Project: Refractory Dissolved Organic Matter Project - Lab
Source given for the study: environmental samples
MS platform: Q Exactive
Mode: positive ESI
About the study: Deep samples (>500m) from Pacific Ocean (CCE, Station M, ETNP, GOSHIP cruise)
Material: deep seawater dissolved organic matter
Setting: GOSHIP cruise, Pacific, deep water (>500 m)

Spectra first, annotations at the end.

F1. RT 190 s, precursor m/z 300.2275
300.2279 18 C15H30N3O3+ precursor
283.2372 5
283.2010 4
244.2012 5 C12H26N3O2+ loss of C3H4O
228.1588 5 C12H22NO3+ loss of C3H8N2
227.1749 12 C12H23N2O2+ loss of C3H7NO
226.1907 4
187.1799 6 C10H23N2O+
170.1534 4 C10H20NO+
170.1171 4 C9H16NO2+
169.1331 4 C9H17N2O+
131.1174 9 C6H15N2O+
115.0940 5
114.0908 100 C6H12NO+
F2. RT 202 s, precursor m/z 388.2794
388.2797 100 C19H38N3O5+ precursor
372.2560 4
371.2521 17 C19H35N2O5+ loss of NH3
370.2693 8 C19H36N3O4+ loss of H2O
356.2538 1 C18H34N3O4+ loss of CH4O
353.2408 3 C19H33N2O4+ loss of H2O + NH3
352.2586 2 C19H34N3O3+ loss of 2 H2O
341.2426 1
338.2437 2 C18H32N3O3+ loss of CH6O2
321.2151 1
276.1991 3
275.1958 24 C13H27N2O4+
260.2043 3
259.2008 19 C13H27N2O3+
259.1744 2
258.1694 11 C13H24NO4+
243.1731 1 C17H23O+
242.1744 5 C13H24NO3+
226.1437 1 C12H20NO3+
225.1593 1 C12H21N2O2+
215.1749 2 C11H23N2O2+
208.1327 3 C12H18NO2+
198.1483 1
146.1172 6 C7H16NO2+
129.0906 1
114.0909 6 C6H12NO+
112.0753 1 C6H10NO+
84.0803 1
F3. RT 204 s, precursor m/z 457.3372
457.3371 100 C23H45N4O5+ precursor
441.3136 2
440.3105 7 C23H42N3O5+ loss of NH3
439.3269 5 C23H43N4O4+ loss of H2O
425.3114 2 C22H41N4O4+ loss of CH4O
345.2567 6
344.2535 29 C17H34N3O4+
340.2584 3 C18H34N3O3+
328.2300 2
327.2262 7 C17H31N2O4+
326.2430 2 C17H32N3O3+
322.2483 4 C18H32N3O2+
312.2273 1 C16H30N3O3+
232.1730 1
231.1697 9 C11H23N2O3+
227.1749 6 C12H23N2O2+
214.1433 5 C11H20NO3+
213.1593 1
209.1643 3 C12H21N2O+
114.0909 3 C6H12NO+
101.0593 1 C5H9O2+
50.9268 2
F4. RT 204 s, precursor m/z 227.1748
227.1749 100 C12H23N2O2+ precursor
210.1678 1
209.1644 1 C12H21N2O+ loss of H2O
114.0909 4 C6H12NO+
96.0803 1 C6H10N+
F5. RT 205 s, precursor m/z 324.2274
324.2225 47
307.2004 5 C17H27N2O3+ loss of NH3
211.1705 14
210.1675 15
209.1644 6 C12H21N2O+
194.1169 100 C11H16NO2+
193.1330 6 C11H17N2O+
176.1064 9 C11H14NO+
152.1064 21 C9H14NO+
131.1173 8 C6H15N2O+
114.0908 20 C6H12NO+
F6. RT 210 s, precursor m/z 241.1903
241.1903 100 C13H25N2O2+ precursor
146.1171 1 C7H16NO2+ loss of C6H9N
129.0906 1 C7H13O2+
114.0909 4 C6H12NO+
96.0803 1 C6H10N+
F7. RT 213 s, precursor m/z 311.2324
311.2318 100 C17H31N2O3+ precursor
294.2252 2
293.2216 11 C17H29N2O2+ loss of H2O
167.1256 2
166.1222 33 C10H16NO+
F8. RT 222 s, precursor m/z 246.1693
246.1686 89 C12H24NO4+ precursor
214.1432 3
115.0747 92 C6H11O2+
114.0908 100 C6H12NO+
F9. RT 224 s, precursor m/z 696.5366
696.5355 100 C36H70N7O6+ precursor
680.5135 4
679.5149 7
678.5237 4 C36H68N7O5+ loss of H2O
585.4492 3
584.4518 12 C34H58N5O3+
583.4519 18 C30H59N6O5+
567.4267 3 C34H55N4O3+
566.4267 6
565.4418 2
549.4175 1
548.4147 3 C30H54N5O4+
471.3688 4
470.3683 9 C24H48N5O4+
454.3440 4
453.3413 11 C24H45N4O4+
452.3576 4 C24H46N5O3+
436.3352 2
435.3310 6 C24H43N4O3+
358.2862 2
357.2848 11 C18H37N4O3+
341.2596 2
341.2446 2
340.2570 9
339.2742 4 C18H35N4O2+
323.2529 3
322.2475 12 C18H32N3O2+
244.2009 3 C12H26N3O2+
228.1774 1
228.1587 3 C12H22NO3+
227.1746 7 C12H23N2O2+
226.1904 3 C12H24N3O+
210.1674 1
209.1640 8 C12H21N2O+
114.0908 3 C6H12NO+
96.0802 1 C6H10N+
F10. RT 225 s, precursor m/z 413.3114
413.3053 20
396.2811 6
395.3000 5 C21H39N4O3+ loss of H2O
357.2853 6 C18H37N4O3+ loss of C3H4O
342.2456 5
341.2401 19
340.2573 17 C18H34N3O3+ loss of C3H7NO
339.2750 9 C18H35N4O2+ loss of C3H6O2
300.2639 5 C16H34N3O2+
283.1996 7 C15H27N2O3+
282.2171 8 C15H28N3O2+
245.2048 4
244.2015 24 C12H26N3O2+
229.1623 3
228.1784 5
228.1591 22 C12H22NO3+
227.1751 29 C12H23N2O2+
226.1910 11 C12H24N3O+
209.1645 4
170.1172 6 C9H16NO2+
169.1331 5 C9H17N2O+
131.1175 7 C6H15N2O+
115.0942 8
114.0910 100 C6H12NO+
F11. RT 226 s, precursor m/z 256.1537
256.1521 13 C13H22NO4+ precursor
238.1429 3
228.1588 58 C12H22NO3+ loss of CO
224.1276 58 C12H18NO3+ loss of CH4O
212.1640 5 C12H22NO2+ loss of CO2
206.1170 49 C12H16NO2+ loss of CH6O2
180.1378 8 C11H18NO+ loss of C2H4O3
178.1222 15 C11H16NO+ loss of C2H6O3
146.1171 3
129.0906 25 C7H13O2+
114.0909 100 C6H12NO+
96.0803 50 C6H10N+
69.0695 8 C5H9+
F12. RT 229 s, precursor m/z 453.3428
453.3421 100 C24H45N4O4+ precursor
437.3378 1
436.3351 18
435.3319 18 C24H43N4O3+ loss of H2O
341.2666 1 C20H37O4+
340.2567 2 C18H34N3O3+
339.2748 1
323.2514 5
322.2479 10 C18H32N3O2+
229.1624 1
228.1590 3 C12H22NO3+
227.1743 1 C12H23N2O2+
226.1908 1 C12H24N3O+
210.1674 2
209.1643 7 C12H21N2O+
114.0909 2 C6H12NO+
96.0803 1 C6H10N+
F13. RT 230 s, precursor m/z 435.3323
435.3315 100 C24H43N4O3+ precursor
339.2742 8 C18H35N4O2+ loss of C6H8O
322.2478 54 C18H32N3O2+
321.2639 4 C18H33N4O+
226.1906 11 C12H24N3O+
210.1484 2
209.1640 16 C12H21N2O+
208.1800 3 C12H22N3+
114.0908 13 C6H12NO+
F14. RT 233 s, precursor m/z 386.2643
386.2644 28 C19H36N3O5+ precursor
369.2372 10 C19H33N2O5+ loss of NH3
354.2375 15 C18H32N3O4+ loss of CH4O
256.1536 5 C13H22NO4+
255.1694 12 C13H23N2O3+
244.2011 11 C12H26N3O2+
228.1585 7 C12H22NO3+
227.1746 100 C12H23N2O2+
226.1904 8 C12H24N3O+
223.1434 7 C12H19N2O2+
161.0805 4
131.1174 7 C6H15N2O+
114.0908 89 C6H12NO+
F15. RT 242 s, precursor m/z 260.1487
243.1777 13
242.1380 39 C12H20NO4+ loss of H2O
228.1224 61 C11H18NO4+ loss of CH4O
214.1431 7 C11H20NO3+ loss of CH2O2
211.1155 4
210.1118 100 C11H16NO3+ loss of CH6O2
192.1014 13 C11H14NO2+ loss of CH8O3
182.1170 29 C10H16NO2+ loss of C2H6O3
146.1171 16 C7H16NO2+
129.0906 21 C7H13O2+
114.0908 34 C6H12NO+
114.0545 18 C5H8NO2+
97.0643 7 C6H9O+
96.0803 28 C6H10N+
F16. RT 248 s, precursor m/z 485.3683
485.3684 100 C25H49N4O5+ precursor
469.3458 1
468.3428 6 C25H46N3O5+ loss of NH3
467.3586 4 C25H47N4O4+ loss of H2O
453.3442 2
435.3324 1
373.2881 5
372.2849 23 C19H38N3O4+
356.2611 1
355.2576 5 C19H35N2O4+
354.2742 2 C19H36N3O3+
341.2370 1
340.2585 3 C18H34N3O3+
322.2480 4 C18H32N3O2+
260.2044 1
259.2010 8 C13H27N2O3+
242.1746 4 C13H24NO3+
241.1906 1 C13H25N2O2+
228.1589 1 C12H22NO3+
227.1749 4 C12H23N2O2+
209.1643 2 C12H21N2O+
146.1171 1
114.0909 4 C6H12NO+
54.0414 1
53.9299 5
F17. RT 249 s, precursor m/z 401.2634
401.2636 100 C20H37N2O6+ precursor
383.2534 5 C20H35N2O5+ loss of H2O
369.2375 6 C19H33N2O5+ loss of CH4O
351.2268 2 C19H31N2O4+ loss of CH6O2
271.2010 2 C14H27N2O3+
257.1575 1
256.1538 9 C13H22NO4+
243.1780 5
242.1746 36 C13H24NO3+
238.1432 2 C13H20NO3+
225.1310 4
224.1276 33 C12H18NO3+
210.1485 1
206.1171 2 C12H16NO2+
146.1172 8 C7H16NO2+
129.0906 3 C7H13O2+
114.0909 13 C6H12NO+
F18. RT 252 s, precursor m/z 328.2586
328.2585 16 C17H34N3O3+ precursor
244.2012 16 C12H26N3O2+ loss of C5H8O
228.1587 7 C12H22NO3+
227.1748 17 C12H23N2O2+
226.1907 4 C12H24N3O+
198.1483 3
197.1642 6 C11H21N2O+
131.1174 9 C6H15N2O+
115.0940 6
114.0908 100 C6H12NO+

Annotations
F1 (300.2275): Ion C15H30N3O3+, likely [M+H]+ of C15H29N3O3; structure open. Likely class: Carboxylic acids and derivatives.
F2 (388.2794): Ion formula C19H38N3O5+; adduct and structure open. (p = 1.00)
F3 (457.3372): Ion C23H45N4O5+, likely [M+H]+ of C23H44N4O5; structure open.
F4 (227.1748): Ion formula C12H23N2O2+; adduct and structure open.
F5 (324.2274): Ion C17H30N3O3+, likely [M+H]+ of C17H29N3O3; structure open. (p = 0.82)
F6 (241.1903): Ion formula C13H25N2O2+; adduct and structure open.
F7 (311.2324): Ion formula C17H31N2O3+; adduct and structure open. (p = 0.99)
F8 (246.1693): Ion formula C12H24NO4+; adduct and structure open. Likely class: Fatty Acyls. (p = 0.99)
F9 (696.5366): Ion formula C36H70N7O6+; adduct and structure open.
F10 (413.3114): Best ion formula, uncertain: C21H41N4O4+. (p = 0.70)
F11 (256.1537): Ion formula C13H22NO4+; adduct and structure open. Likely class: Fatty Acyls. (p = 1.00)
F12 (453.3428): Ion formula C24H45N4O4+; adduct and structure open. Likely class: Lactams.
F13 (435.3323): Best ion formula, uncertain: C24H43N4O3+. Co-elutes with F12, which gives this ion as a fragment: possibly formed in the source.
F14 (386.2643): Ion C19H36N3O5+, likely [M+H]+ of C19H35N3O5; structure open. Likely class: Fatty Acyls.
F15 (260.1487): Ion C12H22NO5+, likely [M+H]+ of C12H21NO5; structure open. Likely class: Fatty Acyls.
Ranked candidates for C12H21NO5 [M+H]+: COC(=O)CCCCCNC(=O)CCCC(=O)O (in silico), p=15% | 6-(5-carboxypentylamino)-6-oxohexanoic acid, O=C(O)CCCCCNC(=O)CCCCC(=O)O, p=5% | none of these, p=80%
F16 (485.3683): Ion formula C25H49N4O5+; adduct and structure open.
F17 (401.2634): Ion C20H37N2O6+, likely [M+H]+ of C20H36N2O6; structure open. Likely class: Fatty Acyls. (p = 0.92).
Ranked candidates for C20H36N2O6 [M+H]+: COC(=O)CCCCCNC(=O)CCCCCNC(=O)CCCCC(=O)OC (in silico), p=14% | none of these, p=86%
F18 (328.2586): Ion C17H34N3O3+, likely [M+H]+ of C17H33N3O3; structure open. Likely class: Fatty Acyls.
Ranked candidates for C17H33N3O3 [M+H]+: CCCCC(=O)NCCCCCC(=O)NCCCCCC(N)=O (in silico), p=15% | none of these, p=85%
